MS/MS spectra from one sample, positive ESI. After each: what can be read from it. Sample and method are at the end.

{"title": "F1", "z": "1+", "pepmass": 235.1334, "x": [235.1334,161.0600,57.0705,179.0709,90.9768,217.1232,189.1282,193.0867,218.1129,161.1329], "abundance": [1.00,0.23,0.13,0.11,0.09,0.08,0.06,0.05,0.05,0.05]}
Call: Fragments: 161.0600 C10H9O2+, 57.0705 C4H9+. The ion is C14H19O3+. Retention time: 4.7 min.

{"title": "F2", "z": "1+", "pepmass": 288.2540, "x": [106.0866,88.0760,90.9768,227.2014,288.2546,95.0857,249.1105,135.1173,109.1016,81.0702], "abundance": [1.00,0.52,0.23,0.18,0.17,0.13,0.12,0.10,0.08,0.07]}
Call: Fragment formulas: 227.2014 C14H27O2+, 109.1016 C8H13+, 106.0866 C4H12NO2+, 95.0857 C7H11+, 88.0760 C4H10NO+, 81.0702 C6H9+. C16H33NO3, [M+H]+: Lauryl diethanolamide or an isomer (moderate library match). N(CCO)(CCO)C(=O)CCCCCCCCCCC The spectrum does not place double bonds or branches. Class: Lipids and lipid-like molecules / Fatty Acyls. Retention time: 4.8 min.

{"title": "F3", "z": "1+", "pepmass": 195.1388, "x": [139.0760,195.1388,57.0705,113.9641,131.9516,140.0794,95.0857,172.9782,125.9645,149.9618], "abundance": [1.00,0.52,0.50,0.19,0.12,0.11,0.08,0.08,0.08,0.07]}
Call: Main product ions: 139.0760 C8H11O2+, 57.0705 C4H9+. C12H19O2+; most likely C12H18O2 as [M+H]+. No structure assigned. Retention time: 4.7 min.

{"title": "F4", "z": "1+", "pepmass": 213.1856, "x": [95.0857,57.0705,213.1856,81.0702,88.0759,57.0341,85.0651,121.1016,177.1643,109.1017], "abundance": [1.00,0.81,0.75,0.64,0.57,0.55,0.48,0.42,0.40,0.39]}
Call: Main product ions: 95.0857 C7H11+, 81.0702 C6H9+, 57.0705 C4H9+, 57.0341 C3H5O+. The ion is C13H25O2+. Retention time: 4.8 min.

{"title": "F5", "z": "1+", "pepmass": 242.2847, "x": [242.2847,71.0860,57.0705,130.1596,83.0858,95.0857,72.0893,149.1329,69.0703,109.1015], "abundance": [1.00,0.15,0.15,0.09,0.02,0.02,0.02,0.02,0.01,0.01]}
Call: Main product ions: 130.1596 C8H20N+, 71.0860 C5H11+, 57.0705 C4H9+. The ion is C16H36N+. Likely class: Organonitrogen compounds. Retention time: 4.7 min.

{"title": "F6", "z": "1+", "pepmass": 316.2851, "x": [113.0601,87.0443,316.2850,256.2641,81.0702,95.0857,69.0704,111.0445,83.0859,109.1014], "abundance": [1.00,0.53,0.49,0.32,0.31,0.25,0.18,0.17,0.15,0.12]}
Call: Fragments: 256.2641 C16H34NO+, 113.0601 C6H9O2+, 95.0857 C7H11+, 87.0443 C4H7O2+, 81.0702 C6H9+, 69.0704 C5H9+. The ion is C18H38NO3+. Retention time: 4.6 min.

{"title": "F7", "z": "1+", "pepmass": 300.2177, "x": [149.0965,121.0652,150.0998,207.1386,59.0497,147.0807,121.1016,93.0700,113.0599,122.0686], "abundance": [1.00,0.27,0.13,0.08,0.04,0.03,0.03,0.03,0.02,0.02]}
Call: Peaks explained: 207.1386 C13H19O2+, 149.0965 C10H13O+, 121.0652 C8H9O+, 59.0497 C3H7O+. C16H30NO4+; most likely C16H26O4 as [M+NH4]+. No structure assigned. Retention time: 4.6 min.

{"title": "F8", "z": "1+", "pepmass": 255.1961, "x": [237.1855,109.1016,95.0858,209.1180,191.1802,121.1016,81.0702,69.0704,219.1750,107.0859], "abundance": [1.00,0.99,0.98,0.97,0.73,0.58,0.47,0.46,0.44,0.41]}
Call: Assigned ions: 237.1855 C15H25O2+, 191.1802 C14H23+, 121.1016 C9H13+, 109.1016 C8H13+, 95.0858 C7H11+, 81.0702 C6H9+. The ion is C15H27O3+. Retention time: 4.5 min.

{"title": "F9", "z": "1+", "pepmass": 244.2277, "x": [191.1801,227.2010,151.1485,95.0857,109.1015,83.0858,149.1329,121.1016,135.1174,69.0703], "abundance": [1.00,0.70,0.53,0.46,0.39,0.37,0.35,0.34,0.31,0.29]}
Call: Assigned ions: 227.2010 C14H27O2+, 191.1801 C14H23+. The ion is C14H30NO2+. Retention time: 4.8 min.

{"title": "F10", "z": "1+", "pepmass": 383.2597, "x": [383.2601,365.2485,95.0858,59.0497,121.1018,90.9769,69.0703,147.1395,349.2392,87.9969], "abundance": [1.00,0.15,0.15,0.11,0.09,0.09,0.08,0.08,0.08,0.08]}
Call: Peaks explained: 365.2485 C25H33O2+, 121.1018 C9H13+, 95.0858 C7H11+, 59.0497 C3H7O+. The ion is C25H35O3+. Retention time: 4.7 min.
Possible structures (probability): Ophiobolin A, CC(C)=CC1CC(C)C2(CCC3(C)CC4C(C(=O)CC4(C)O)C(C=O)=CCC32)O1 as [M+H-H2O]+: 0.24 | Ophiobolin J, CC(C)=CC1CC(C)C2(CCC3(C)CC4C(C)=CC(=O)C4=C(CO)C(O)CC32)O1 as [M+H-H2O]+: 0.12 | CCc1cc(C2CCC(C)CC2)ccc1-c1ccc(CO)c(OCCOC)c1 as [M+H]+: 0.05 | other: 0.59

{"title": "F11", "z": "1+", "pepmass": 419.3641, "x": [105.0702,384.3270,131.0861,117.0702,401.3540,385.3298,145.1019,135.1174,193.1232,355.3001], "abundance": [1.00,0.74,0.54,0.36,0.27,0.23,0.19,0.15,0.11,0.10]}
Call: Peaks explained: 384.3270 C26H42NO+, 131.0861 C10H11+, 117.0702 C9H9+, 105.0702 C8H9+. The ion is C26H47N2O2+. Retention time: 4.8 min.

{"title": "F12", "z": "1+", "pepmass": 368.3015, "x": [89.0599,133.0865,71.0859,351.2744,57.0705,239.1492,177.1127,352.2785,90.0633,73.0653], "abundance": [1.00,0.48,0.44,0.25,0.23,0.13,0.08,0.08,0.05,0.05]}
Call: Assigned ions: 351.2744 C18H39O6+, 239.1492 C10H23O6+, 133.0865 C6H13O3+, 89.0599 C4H9O2+, 71.0859 C5H11+, 57.0705 C4H9+. C18H42NO6+; most likely C18H38O6 as [M+NH4]+. No structure assigned. Likely class: Organooxygen compounds. Retention time: 4.7 min.
Possible structures for C18H38O6 [M+NH4]+ (probability): 3,6,9,12,15-Pentaoxatricosan-1-ol, CCCCCCCCOCCOCCOCCOCCOCCO: 0.29 | CCC(C)CCCCOCCOCCOCCOCCOCCO: 0.11 | other: 0.60

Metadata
Acquired on: Q Exactive
Run type: blank
Method: Q Exactive, C18 reverse phase, positive mode
Data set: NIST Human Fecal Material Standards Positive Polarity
